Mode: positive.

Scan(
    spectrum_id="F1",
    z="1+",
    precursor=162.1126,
    ions={84.045: (62, "C4H6NO+"), 85.065: (24, "C5H9O+"), 98.060: (17, "C5H8NO+"), 102.055: (30, "C4H8NO2+"), 102.091: (9, "C5H12NO+"), 103.039: (10, "C4H7O3+"), 116.071: (49, "C5H10NO2+"), 130.050: 17, 144.066: 13, 162.113: (100, "C7H16NO3+ (precursor)")}
)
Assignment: Ion formula C7H16NO3+; adduct and structure open. tR 40 s.

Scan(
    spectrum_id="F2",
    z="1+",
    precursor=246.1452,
    ions={84.081: (16, "C5H10N+"), 85.029: (10, "C4H5O2+"), 86.096: (100, "C5H12N+"), 102.055: (8, "C4H8NO2+"), 112.051: (13, "C4H6N3O+"), 112.076: (7, "C6H10NO+"), 129.102: (9, "C6H13N2O+"), 133.061: (51, "C4H9N2O3+"), 147.076: (8, "C5H11N2O3+"), 229.119: (13, "C10H17N2O4+")}
)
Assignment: C10H20N3O4+; most likely C10H19N3O4 as [M+H]+. No structure assigned. Class: Carboxylic acids and derivatives. tR 54 s.

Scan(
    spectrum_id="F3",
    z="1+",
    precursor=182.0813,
    ions={91.054: (8, "C7H7+"), 95.049: (4, "C6H7O+"), 119.049: (23, "C8H7O+"), 123.044: (38, "C7H7O2+"), 132.044: 3, 136.076: (100, "C8H10NO+"), 147.044: (19, "C9H7O2+"), 164.070: 5, 165.055: (43, "C9H9O3+"), 182.080: (10, "C9H12NO3+ (precursor)")}
)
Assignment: [M+H]+, C9H11NO3, NC(Cc1ccc(O)cc1)C(=O)O, Tyrosine [level 2] No standard was run, so an isomer is possible. Compound class: Organic acids and derivatives > Carboxylic acids and derivatives. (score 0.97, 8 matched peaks). tR 56 s.

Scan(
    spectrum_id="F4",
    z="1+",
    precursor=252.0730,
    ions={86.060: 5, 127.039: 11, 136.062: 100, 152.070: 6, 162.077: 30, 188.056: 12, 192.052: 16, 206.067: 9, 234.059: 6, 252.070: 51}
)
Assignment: No annotation. tR 57 s.

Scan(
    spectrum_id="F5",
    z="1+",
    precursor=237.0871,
    ions={146.060: (100, "C9H8NO+"), 149.096: 1, 158.060: 1, 191.082: 3, 218.992: 3, 219.077: (4, "C11H11N2O3+"), 219.112: 2, 219.138: 1, 237.087: (20, "C11H13N2O4+ (precursor)")}
)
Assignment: Ion formula C11H13N2O4+; adduct and structure open. tR 58 s.
Ranked candidates for C11H12N2O4 [M+H]+: 3-(3-hydroxy-2-oxo-2,3-dihydro-1H-indol-3-yl)-alanine, NC(CC1(O)C(=O)Nc2ccccc21)C(=O)O 0.34; O=C(O)C(Cc1c[nH]c2ccc(O)cc12)NO 0.06; Formylkynurenine, NC(CC(=O)c1ccccc1NC=O)C(=O)O 0.04; none of these 0.56

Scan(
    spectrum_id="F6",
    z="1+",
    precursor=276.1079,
    ions={84.045: (16, "C4H6NO+"), 86.097: (47, "C5H12N+"), 126.055: (24, "C6H8NO2+"), 138.055: (100, "C7H8NO2+"), 144.066: (25, "C6H10NO3+"), 168.066: (22, "C8H10NO3+"), 232.110: 32, 232.145: 22, 258.087: 16, 258.117: 15}
)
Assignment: Ion formula C11H18NO7+; adduct and structure open. tR 59 s.
Ranked candidates: N-Acetylmuramic Acid, CC(=O)NC1C(O)OC(CO)C(O)C1OC(C)C(=O)O as [M+H-H2O]+ 0.09; CC(O)=NC1C2OCC(O2)C(O)C1OC(C)C(=O)O as [M+H]+ 0.09; C=CC(=O)N(C(C)=O)C1C(O)OC(CO)C(O)C1O as [M+H]+ 0.03; none of these 0.79

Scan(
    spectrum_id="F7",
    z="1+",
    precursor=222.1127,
    ions={86.060: (17, "C4H8NO+"), 88.039: (3, "C3H6NO2+"), 98.060: (4, "C5H8NO+"), 149.023: (3, "C8H5O3+"), 158.081: (27, "C7H12NO3+"), 176.106: (4, "C11H14NO+"), 194.117: (5, "C11H16NO2+"), 204.064: 5, 204.099: 4, 222.112: (100, "C12H16NO3+ (precursor)")}
)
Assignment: Ion formula C12H16NO3+; adduct and structure open. tR 67 s.

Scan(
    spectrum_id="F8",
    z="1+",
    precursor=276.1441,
    ions={84.044: (9, "C4H6NO+"), 102.055: (29, "C4H8NO2+"), 115.075: (13, "C6H11O2+"), 116.070: (12, "C5H10NO2+"), 138.055: (8, "C7H8NO2+"), 162.076: (10, "C6H12NO4+"), 216.123: (100, "C10H18NO4+"), 230.118: 6, 232.110: 14, 232.147: 8}
)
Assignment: C12H22NO6+; most likely C12H21NO6 as [M+H]+. No structure assigned. tR 68 s.

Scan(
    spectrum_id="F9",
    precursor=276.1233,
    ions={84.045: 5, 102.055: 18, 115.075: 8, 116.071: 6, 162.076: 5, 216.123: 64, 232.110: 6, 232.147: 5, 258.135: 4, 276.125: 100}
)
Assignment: Unassigned. tR 69 s.

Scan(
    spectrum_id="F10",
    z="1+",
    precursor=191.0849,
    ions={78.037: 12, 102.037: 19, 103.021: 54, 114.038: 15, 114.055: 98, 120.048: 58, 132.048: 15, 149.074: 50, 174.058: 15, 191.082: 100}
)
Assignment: Unassigned. tR 69 s.

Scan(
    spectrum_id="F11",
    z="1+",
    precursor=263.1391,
    ions={95.049: 2, 130.041: (53, "C9H6O+•"), 131.045: (38, "C4H7N2O3+"), 217.100: 3, 219.114: 3, 219.147: 3, 245.095: 4, 245.129: 2, 246.112: (4, "C14H16NO3+"), 263.140: (100, "C14H19N2O3+ (precursor)")}
)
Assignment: Ion formula C14H19N2O3+; adduct and structure open. tR 72 s.

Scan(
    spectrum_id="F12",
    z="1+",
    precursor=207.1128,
    ions={81.034: (19, "C5H5O+"), 109.065: (3, "C7H9O+"), 147.116: 4, 149.096: (3, "C10H13O+"), 151.075: (5, "C9H11O2+"), 161.095: 3, 165.127: 5, 189.103: (8, "C11H13N2O+"), 189.126: 3, 207.112: (100, "C11H15N2O2+ (precursor)")}
)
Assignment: Ion formula C11H15N2O2+; adduct and structure open. tR 75 s.

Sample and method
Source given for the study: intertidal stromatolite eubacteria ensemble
Instrument: Q Exactive
Site: S2
Setting: stromatolite barrage pool
Method: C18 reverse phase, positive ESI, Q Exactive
Material: pool water (dissolved organic matter)
Dataset: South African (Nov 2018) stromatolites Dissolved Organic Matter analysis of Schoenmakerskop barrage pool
